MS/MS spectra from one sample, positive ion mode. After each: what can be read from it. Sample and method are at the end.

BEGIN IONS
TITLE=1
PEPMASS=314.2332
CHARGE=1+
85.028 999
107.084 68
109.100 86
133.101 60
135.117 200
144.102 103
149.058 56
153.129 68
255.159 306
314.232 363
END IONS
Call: acylcarnitine; CAR 10:1; C17H31NO4; [M+H]+. Eluted at 261 s.
Peaks:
- 85.028 = C4H5O2+
- 109.100 = C8H13+
- 133.101 = C10H13+
- 135.117 = C10H15+
- 144.102 = C7H14NO2+
- 255.159 = C14H23O4+ loss of C3H9N
- 314.232 = C17H32NO4+ precursor

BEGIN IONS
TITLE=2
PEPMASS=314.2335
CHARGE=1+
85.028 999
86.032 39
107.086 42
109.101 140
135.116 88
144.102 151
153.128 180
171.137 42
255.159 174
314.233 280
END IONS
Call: Lipid: CAR 10:1 (C17H31NO4, [M+H]+). The chain is known only by its carbons and double bonds. Eluted at 263 s.
Peaks:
- 85.028 = C4H5O2+
- 107.086 = C8H11+
- 109.101 = C8H13+
- 135.116 = C10H15+
- 144.102 = C7H14NO2+
- 153.128 = C10H17O+
- 171.137 = C10H19O2+
- 255.159 = C14H23O4+ loss of C3H9N
- 314.233 = C17H32NO4+ precursor

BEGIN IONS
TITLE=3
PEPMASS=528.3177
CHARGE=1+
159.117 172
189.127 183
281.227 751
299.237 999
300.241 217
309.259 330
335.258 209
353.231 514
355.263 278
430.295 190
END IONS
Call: Likely formula C27H42O9 ([M+NH4]+, ion C27H46NO9+). Likely class: Steroids and steroid derivatives. Estimated probability 0.97. Eluted at 264 s.
Possible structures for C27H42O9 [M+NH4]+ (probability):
- 17alpha-hydroxypregnanolone glucuronide, CC(=O)C1(O)CCC2C3CCC4CC(OC5OC(C(=O)O)C(O)C(O)C5O)CCC4(C)C3CCC21C 0.11
- other 0.89
Peaks:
- 159.117 = C12H15+
- 189.127 = C13H17O+
- 281.227 = C21H29+
- 299.237 = C21H31O+
- 335.258 = C21H35O3+
- 353.231 = C20H33O5+
- 355.263 = C24H35O2+
- 430.295 = C26H40NO4+ loss of CH6O5

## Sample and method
Sample origin: Homo sapiens
Instrument: maXis
Treatment: before probiotic supplement
Material: urine
Clinical group: pregnant
Method: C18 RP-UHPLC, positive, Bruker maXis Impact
Study: Seed - Probiotic Supplement During Pregnancy
